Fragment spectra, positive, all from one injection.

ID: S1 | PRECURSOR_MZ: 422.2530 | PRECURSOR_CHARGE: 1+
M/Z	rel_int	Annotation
107.0490	374
135.0802	5068	C9H11O+
179.1065	10000	C11H15O2+
223.1328	4111	C13H19O3+
267.1586	696	C15H23O4+
-> The ion is C23H36NO6+. Likely class: Benzene and substituted derivatives. Estimated probability 1.00. RT = 3.8 min

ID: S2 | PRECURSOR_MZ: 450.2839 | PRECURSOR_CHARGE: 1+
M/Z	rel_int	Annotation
89.0597	1167
107.0490	1008	C7H7O+
113.0596	994	C6H9O2+
135.0803	10000	C9H11O+
136.0837	5405
179.1066	9897	C11H15O2+
180.1099	7144
223.1328	4038	C13H19O3+
224.1363	3896
363.1892	1030
-> Ion C25H40NO6+, likely [M+NH4]+ of C25H36O6; structure open. Estimated probability 0.93. RT = 3.8 min

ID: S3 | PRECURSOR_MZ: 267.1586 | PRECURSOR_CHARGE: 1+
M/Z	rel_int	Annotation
89.0597	7959
105.0698	530	C8H9+
107.0491	1334	C7H7O+
133.0649	984	C9H9O+
133.0858	5542
135.0803	10000	C9H11O+
161.0960	2223	C11H13O+
205.1221	369
267.1587	2661	precursor
-> The ion is C15H23O4+. Estimated probability 1.00. RT = 3.8 min

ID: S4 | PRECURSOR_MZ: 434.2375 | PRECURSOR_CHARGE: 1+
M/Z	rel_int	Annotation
81.0699	1410	C6H9+
109.0647	1715	C7H9O+
113.0596	10000	C6H9O2+
127.0752	8530	C7H11O2+
135.0802	447	C9H11O+
171.1014	4377	C9H15O3+
199.0963	9556	C10H15O4+
243.1224	3464	C12H19O5+
399.2010	991	C20H31O8+ loss of H2O + NH3
-> Ion C20H36NO9+, likely [M+NH4]+ of C20H32O9; structure open. Likely class: Carboxylic acids and derivatives. Estimated probability 0.93. RT = 3.8 min

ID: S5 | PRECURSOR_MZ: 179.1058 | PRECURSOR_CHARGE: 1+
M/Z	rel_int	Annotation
107.0491	1898	C7H7O+ loss of C4H8O
135.0803	10000	C9H11O+ loss of C2H4O
179.1066	3083	precursor
-> The ion is C11H15O2+. Estimated probability 0.99. RT = 3.8 min.
Possible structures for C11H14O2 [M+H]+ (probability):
  0.21 3-(4-hydroxyphenyl)-3-methylbutanal, CC(C)(CC=O)c1ccc(O)cc1
  0.03 2,4,4-trimethyl-1,3-benzodioxine, CC1Oc2ccccc2C(C)(C)O1
  0.76 not listed

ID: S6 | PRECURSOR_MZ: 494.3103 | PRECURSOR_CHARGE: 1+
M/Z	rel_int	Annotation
89.0597	3181
133.0859	2303
135.0804	10000	C9H11O+
136.0838	4678
179.1066	5986	C11H15O2+
180.1100	2642
223.1329	7749	C13H19O3+
224.1364	5386
267.1587	3518	C15H23O4+
268.1623	3389
-> Ion C27H44NO7+, likely [M+NH4]+ of C27H40O7; structure open. Estimated probability 0.95. RT = 3.9 min

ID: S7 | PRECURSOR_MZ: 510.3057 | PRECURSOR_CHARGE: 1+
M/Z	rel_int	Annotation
89.0597	2230
107.0491	433	C7H7O+
133.0859	2167
135.0803	7979	C9H11O+
161.0961	1147	C11H13O+
179.1066	1566	C11H15O2+
223.1329	10000	C13H19O3+
267.1588	7256	C15H23O4+
311.1847	1213	C17H27O5+
-> Ion C27H44NO8+, likely [M+NH4]+ of C27H40O8; structure open. Likely class: Benzene and substituted derivatives. Estimated probability 0.98. RT = 3.9 min.
Possible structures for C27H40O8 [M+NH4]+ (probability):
  0.25 CC(C)(c1ccc(OCCOCCOCCO)cc1)c1ccc(OCCOCCOCCO)cc1
  0.08 CC(C)(c1ccc(OCCOCCO)cc1)c1ccc(OCCOCCOCCOCCO)cc1 (in silico)
  0.04 CCC(c1ccc(OCCOCCOCCO)cc1)c1ccc(OCCOCCOCCO)cc1
  0.63 not listed

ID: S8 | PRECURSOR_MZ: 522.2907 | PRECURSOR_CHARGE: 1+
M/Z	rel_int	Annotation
89.0597	1171	C4H9O2+
113.0596	10000	C6H9O2+
133.0859	1606	C6H13O3+
135.0804	628	C9H11O+
179.1066	1301	C11H15O2+
181.0859	1544	C10H13O3+
199.0964	742	C10H15O4+
287.1486	3838	C14H23O6+
331.1747	858	C16H27O7+
399.2014	605
-> Ion C24H44NO11+, likely [M+NH4]+ of C24H40O11; structure open. Likely class: Carboxylic acids and derivatives. Estimated probability 0.87. RT = 3.9 min

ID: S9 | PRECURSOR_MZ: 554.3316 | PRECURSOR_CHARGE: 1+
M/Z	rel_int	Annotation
89.0597	5122	C4H9O2+
133.0859	3762	C6H13O3+
135.0803	8457	C9H11O+
161.0961	3066	C11H13O+
179.1066	1198	C11H15O2+
205.1222	909	C13H17O2+
223.1329	9092	C13H19O3+
267.1588	10000	C15H23O4+
311.1847	5195	C17H27O5+
355.2113	921	C19H31O6+
-> The ion is C29H48NO9+. Likely class: Benzene and substituted derivatives. Estimated probability 0.98. RT = 3.9 min

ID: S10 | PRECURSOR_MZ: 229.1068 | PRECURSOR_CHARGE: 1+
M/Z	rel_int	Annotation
87.0441	10000	C4H7O2+
105.0547	1055	C4H9O3+
143.0703	1570	C7H11O3+ loss of C4H6O2
229.1071	878	precursor
-> Tentative composition C11H17O5+. May be an in-source fragment. Estimated probability 0.79. RT = 3.9 min

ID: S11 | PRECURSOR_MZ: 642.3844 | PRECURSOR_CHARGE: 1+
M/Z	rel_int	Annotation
89.0597	7739	C4H9O2+
121.0647	1176	C8H9O+
133.0859	5103	C6H13O3+
135.0803	5039	C9H11O+
161.0961	5825	C11H13O+
205.1223	2384	C13H17O2+
223.1328	1466	C13H19O3+
267.1588	5596	C15H23O4+
311.1848	10000	C17H27O5+
355.2115	6201	C19H31O6+
-> Ion C33H56NO11+, likely [M+NH4]+ of C33H52O11; structure open. Estimated probability 0.94. RT = 4.0 min.
Possible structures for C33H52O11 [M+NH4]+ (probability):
  0.19 CC(C)(c1ccc(OCCOCCOCCOCCO)cc1)c1ccc(OCCOCCOCCOCCOCCO)cc1 (in silico)
  0.81 not listed

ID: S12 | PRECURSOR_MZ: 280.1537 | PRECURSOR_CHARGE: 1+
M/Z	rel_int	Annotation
83.0493	405	C5H7O+
101.0597	10000	C5H9O2+
108.0807	934	C7H10N+
134.0599	2515	C8H8NO+
152.0706	5527	C8H10NO2+
180.1018	8799	C10H14NO2+
192.1017	335
234.1122	468	C13H16NO3+ loss of C2H6O
262.1435	1785	C15H20NO3+ loss of H2O
280.1539	8594	precursor
-> The ion is C15H22NO4+. Likely class: Benzene and substituted derivatives. Estimated probability 0.99. RT = 4.0 min

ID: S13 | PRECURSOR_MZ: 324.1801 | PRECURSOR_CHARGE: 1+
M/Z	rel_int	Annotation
101.0597	10000	C5H9O2+
113.0596	872	C6H9O2+
145.0858	1892	C7H13O3+
262.1435	405	C15H20NO3+ loss of C2H6O2
278.1383	3010	C15H20NO4+ loss of C2H6O
324.1801	1489	precursor
-> The ion is C17H26NO5+. Estimated probability 0.99. RT = 4.0 min

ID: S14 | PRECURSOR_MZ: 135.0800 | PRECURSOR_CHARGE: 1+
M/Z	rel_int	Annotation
95.0491	1190	C6H7O+ loss of C3H4
107.0491	9424	C7H7O+ loss of C2H4
107.0855	526	C8H11+ loss of CO
135.0803	10000	precursor
-> The ion is C9H11O+. Likely class: Phenol ethers. Estimated probability 1.00. RT = 4.1 min

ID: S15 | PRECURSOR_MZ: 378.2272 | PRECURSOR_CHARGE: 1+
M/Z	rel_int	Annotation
91.0542	320
113.0596	334
119.0491	7183	C8H7O+
135.0803	667	C9H11O+
137.0597	2042	C8H9O2+
179.1066	10000	C11H15O2+
223.1326	400
-> The ion is C21H32NO5+. Likely class: Benzene and substituted derivatives. Estimated probability 0.99. RT = 4.1 min

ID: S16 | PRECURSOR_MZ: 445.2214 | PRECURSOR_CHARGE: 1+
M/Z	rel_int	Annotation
87.0440	676	C4H7O2+
107.0489	597	C7H7O+
135.0801	7275	C9H11O+
143.0700	10000	C7H11O3+
173.0958	1492	C12H13O+
191.1062	444	C12H15O2+
209.1169	5122	C12H17O3+
277.1426	318
-> Ion C25H33O7+, likely [M+H]+ of C25H32O7; structure open. Likely class: Benzene and substituted derivatives. Estimated probability 0.98. RT = 4.1 min.
Possible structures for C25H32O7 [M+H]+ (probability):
  0.19 C=C(C)C(=O)OCC(O)COc1ccc(C(C)(C)c2ccc(OCC(O)CO)cc2)cc1 (in silico)
  0.03 CC=CC(=O)OCC(O)COc1ccc(C(C)(C)c2ccc(OCC(O)CO)cc2)cc1 (in silico)
  0.78 not listed

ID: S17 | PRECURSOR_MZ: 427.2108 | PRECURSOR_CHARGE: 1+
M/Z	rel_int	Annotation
107.0490	983	C7H7O+
135.0802	10000	C9H11O+
145.0646	371
173.0959	7676	C12H13O+
209.1170	5034	C12H17O3+
-> The ion is C25H31O6+. Likely class: Benzene and substituted derivatives. Estimated probability 0.98. RT = 4.1 min

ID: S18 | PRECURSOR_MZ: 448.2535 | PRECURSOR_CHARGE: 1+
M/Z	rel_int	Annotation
95.0854	1809	C7H11+
113.0596	10000	C6H9O2+
123.0803	4897	C8H11O+
151.0753	1405	C9H11O2+
167.1066	569	C10H15O2+
169.0857	303
185.1171	1071	C10H17O3+
195.1013	668	C11H15O3+
213.1120	2213	C11H17O4+
-> Ion C21H38NO9+, likely [M+NH4]+ of C21H34O9; structure open. Likely class: Carboxylic acids and derivatives. Estimated probability 0.98. RT = 4.1 min

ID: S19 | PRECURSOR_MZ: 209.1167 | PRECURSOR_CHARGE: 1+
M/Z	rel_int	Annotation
107.0491	1099	C7H7O+
135.0804	10000	C9H11O+ loss of C3H6O2
209.1174	1704	precursor
-> The ion is C12H17O3+. Estimated probability 0.99. RT = 4.1 min

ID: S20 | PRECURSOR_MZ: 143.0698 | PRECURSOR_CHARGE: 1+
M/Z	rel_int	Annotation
79.0180	10000	C5H3O+ loss of C2H8O2
87.0441	445	C4H7O2+ loss of C3H4O
88.0231	3699
143.0702	1317	precursor
-> The ion is C7H11O3+. Estimated probability 0.98. RT = 4.1 min.
Possible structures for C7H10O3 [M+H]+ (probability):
  0.15 Glycidyl methacrylate, C=C(C)C(=O)OCC1CO1
  0.04 Diallyl carbonate, C=CCOC(=O)OCC=C
  0.81 not listed

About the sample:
Organism: Homo sapiens
MS platform: Q Exactive
This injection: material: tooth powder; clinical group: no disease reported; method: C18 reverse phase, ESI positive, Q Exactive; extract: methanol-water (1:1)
Project: phase2 1000 teeth
MassIVE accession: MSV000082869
